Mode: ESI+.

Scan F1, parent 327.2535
81.070(36) (C6H9+)|85.101(71) (C6H13+)|93.070(30) (C7H9+)|95.086(60) (C7H11+)|107.086(25) (C8H11+)|113.096(100) (C7H13O+)|121.101(65) (C9H13+)|139.112(53) (C9H15O+ (loss of C10H20O3))|147.117(24) (C11H15+ (loss of C8H20O4))|149.096(34) (C10H13O+ (loss of C9H22O3))|155.107(22) (C9H15O2+ (loss of C10H20O2))|165.128(29) (C11H17O+ (loss of C8H18O3))|183.138(31) (C11H19O2+ (loss of C8H16O2))|209.117(21)|210.121(34)|211.123(47)|217.143(18) (C11H21O4+ (loss of C8H14))|238.116(25)|239.118(47)|277.216(92) (C18H29O2+ (loss of CH6O2))|295.227(23) (C18H31O3+ (loss of CH4O))|309.243(40) (C19H33O3+ (loss of H2O))
-> Ion C19H35O4+, likely [M+H]+ of C19H34O4; structure open. Likely class: Fatty Acyls. It comes off at 606 s.

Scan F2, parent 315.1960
81.070(2) (C6H9+)|95.086(2)|107.086(3) (C8H11+)|109.101(2) (C8H13+)|117.070(2) (C9H9+ (loss of C11H18O3))|131.086(4) (C10H11+ (loss of C10H16O3))|133.101(4) (C10H13+ (loss of C10H14O3))|145.065(4) (C10H9O+ (loss of C10H18O2))|145.101(2)|147.081(5) (C10H11O+ (loss of C10H16O2))|159.117(2) (C12H15+ (loss of C8H12O3))|171.080(4) (C12H11O+ (loss of C8H16O2))|171.117(2) (C13H15+ (loss of C7H12O3))|173.096(2) (C12H13O+ (loss of C8H14O2))|187.112(100) (C13H15O+ (loss of C7H12O2))|199.112(10) (C14H15O+ (loss of C6H12O2))|209.132(3) (C16H17+ (loss of C4H10O3))|213.128(7) (C15H17O+ (loss of C5H10O2))|227.143(7) (C16H19O+ (loss of C4H8O2))|269.190(10) (C19H25O+ (loss of CH2O2))|297.185(5)|315.196(61) (precursor)
-> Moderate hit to 1,4a-dimethyl-9-oxo-7-propan-2-yl-3,4,10,10a-tetrahydro-2H-phenanthrene-1-carboxylic acid, c12ccc(C(C)C)cc1C(=O)CC1C(C)(C(=O)O)CCCC21C; C20H26O3 as [M+H]+. The formula is firmer than the structure. Class: Prenol lipids. It comes off at 608 s.

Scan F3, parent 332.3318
91.054(6) (C7H7+)|117.070(3)|119.086(100) (C9H11+)|212.237(20) (C14H30N+ (loss of C9H12))|332.331(52) (precursor)
-> Ion formula C23H42N+; adduct and structure open. Likely class: Benzene and substituted derivatives. It comes off at 620 s.

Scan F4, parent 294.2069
161.096(41) (C11H13O+ (loss of C6H15NO2))|165.055(21) (C9H9O3+ (loss of C8H19N))|175.112(11) (C12H15O+ (loss of C5H13NO2))|179.107(11) (C11H15O2+ (loss of C6H13NO))|203.107(43)|221.117(100) (C13H17O3+ (loss of C4H11N))|277.180(3)
-> Ion formula C17H28NO3+; adduct and structure open. Likely class: Benzene and substituted derivatives. It comes off at 622 s.

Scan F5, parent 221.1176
105.070(3)|133.101(4) (C10H13+ (loss of C3H4O3))|137.060(14) (C8H9O2+ (loss of C5H8O))|161.096(100) (C11H13O+ (loss of C2H4O2))|165.055(83) (C9H9O3+ (loss of C4H8))|175.112(23) (C12H15O+ (loss of CH2O2))|179.107(71) (C11H15O2+ (loss of C2H2O))|193.122(4) (C12H17O2+ (loss of CO))|203.107(19) (C13H15O2+ (loss of H2O))|221.117(72) (precursor)
-> Ion formula C13H17O3+; adduct and structure open. It comes off at 622 s.

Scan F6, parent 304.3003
81.070(1)|91.054(45) (C7H7+)|95.086(1)|109.101(1)|212.237(26) (C14H30N+ (loss of C7H8))|304.300(100) (precursor)
-> Ion formula C21H38N+; adduct and structure open. Likely class: Benzene and substituted derivatives. It comes off at 623 s.

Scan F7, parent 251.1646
81.070(22) (C6H9+ (loss of C9H14O3))|93.070(23) (C7H9+ (loss of C8H14O3))|95.086(31) (C7H11+ (loss of C8H12O3))|105.070(16) (C8H9+ (loss of C7H14O3))|107.086(26) (C8H11+ (loss of C7H12O3))|109.101(17) (C8H13+ (loss of C7H10O3))|121.065(16) (C8H9O+ (loss of C7H14O2))|121.101(22) (C9H13+ (loss of C6H10O3))|131.086(15) (C10H11+ (loss of C5H12O3))|135.080(14) (C9H11O+ (loss of C6H12O2))|135.117(18) (C10H15+ (loss of C5H8O3))|145.101(18) (C11H13+ (loss of C4H10O3))|157.101(14) (C12H13+ (loss of C3H10O3))|159.117(59) (C12H15+ (loss of C3H8O3))|173.133(39) (C13H17+ (loss of C2H6O3))|177.128(16) (C12H17O+ (loss of C3H6O2))|183.117(23)|191.143(35) (C13H19O+ (loss of C2H4O2))|201.127(52) (C14H17O+ (loss of CH6O2))|219.138(100) (C14H19O2+ (loss of CH4O))|233.154(29) (C15H21O2+ (loss of H2O))|251.164(98) (precursor)
-> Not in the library, but it fragments like Methyl jasmonate (CCC=CCC1C(=O)CCC1CC(=O)OC) offset by +26.0157 = +C2H2. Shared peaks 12, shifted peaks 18. Formula C15H22O3, [M+H]+. The link is tentative. It comes off at 625 s.

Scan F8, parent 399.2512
83.086(26) (C6H11+)|98.984(18) (H4O4P+)|101.096(41) (C6H13O+ (piece *CCOCCCC))|125.000(6) (C2H6O4P+)|143.011(18) (C2H8O5P+)|199.073(100) (C6H16O5P+)|225.089(2) (C8H18O5P+ (loss of C10H22O2))|243.100(3) (C8H20O6P+ (loss of C10H20O))|299.162(38) (C12H28O6P+ (piece *OP(=O)(OCCOCCCC)OCCOCCCC))|339.193(2)|399.253(6) (precursor)
-> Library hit: Tri(butoxyethyl)phosphate; C18H39O7P; [M+H]+; CCCCOCCOP(=O)(OCCOCCCC)OCCOCCCC. No standard was run, so an isomer is possible. Belongs to Organic acids and derivatives > Organic phosphoric acids and derivatives. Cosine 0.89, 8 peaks. It comes off at 627 s.

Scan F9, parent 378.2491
111.008(3) (C5H3O3+)|129.018(100) (C5H5O4+)|139.003(5)|157.013(8) (C6H5O5+)|185.081(78) (C9H13O4+ (loss of C9H23NO3))|259.154(14) (C13H23O5+ (loss of C5H13NO2))
-> [M+NH4]+ of Tributyl citrate (C18H32O7); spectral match. CCCCOC(=O)CC(O)(CC(=O)OCCCC)C(=O)OCCCC Stereochemistry is not determined. (Carboxylic acids and derivatives). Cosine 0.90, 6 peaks. It comes off at 634 s.

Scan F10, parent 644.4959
85.101(15) (C6H13+)|87.044(7) (C4H7O2+)|89.060(100) (C4H9O2+)|97.101(4) (C7H13+)|99.117(3) (C7H15+)|111.117(3) (C8H15+)|117.091(8) (C6H13O2+)|131.071(2) (C6H11O3+)|133.086(52) (C6H13O3+)|161.118(2) (C8H17O3+)|177.112(18) (C8H17O4+)|213.222(2) (C14H29O+)|221.139(3) (C10H21O5+)|257.248(8) (C16H33O2+)|301.274(5) (C18H37O3+)|459.279(2)|627.469(5) (C32H67O11+ (loss of NH3))|644.500(3) (precursor)
-> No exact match. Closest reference: Polidocanol, CCCCCCCCCCCCOCCOCCOCCOCCOCCOCCOCCOCCOCCO ([M+NH4]+ 600.4681), shifted by +44.0262 (+C2H4O). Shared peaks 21, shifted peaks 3. So [M+NH4]+ of C32H66O11. Treat the relationship as a lead only. It comes off at 650 s.

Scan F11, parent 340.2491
81.070(46) (C6H9+)|83.086(35) (C6H11+)|93.070(45) (C7H9+)|95.086(35) (C7H11+)|103.039(24) (C4H7O3+)|105.070(30) (C8H9+)|107.085(27) (C8H11+)|109.101(45) (C8H13+)|117.055(100) (C5H9O3+)|119.086(29) (C9H11+)|121.101(43) (C9H13+)|123.117(27) (C9H15+)|126.092(45)|133.101(48) (C10H13+)|149.133(35) (C11H17+ (loss of C8H17NO4))|151.112(54) (C10H15O+ (loss of C9H19NO3))|158.118(71) (C8H16NO2+ (loss of C11H18O2))|211.097(47) (C11H15O4+ (loss of C8H19N))|219.175(64) (C15H23O+ (loss of C4H11NO3))|291.195(25) (C18H27O3+ (loss of CH7NO))|299.202(29)|305.248(31)
-> Ion formula C19H34NO4+; adduct and structure open. It comes off at 652 s.

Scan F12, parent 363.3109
85.101(16) (C6H13+)|89.060(100)|97.101(3)|107.070(6) (C4H11O3+)|133.086(35)|151.097(5) (C6H15O4+)|177.112(6)|195.123(18) (C8H19O5+ (loss of C12H24))|363.311(6) (precursor)
-> Ion formula C20H43O5+; adduct and structure open. Likely class: Organooxygen compounds. It comes off at 655 s.

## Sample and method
Source given for the study: environmental samples
MS platform: Q Exactive
Preparation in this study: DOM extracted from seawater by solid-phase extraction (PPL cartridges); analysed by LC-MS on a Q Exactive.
Method: Q Exactive LC-MS
Setting: coral reef
Material: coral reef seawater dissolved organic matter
Extract: solid-phase extraction (PPL)
Title: DOM - Curacao Coral Reef
Tags: DOM, Coral Reef, Curacao, non-targted Metabolomics
MassIVE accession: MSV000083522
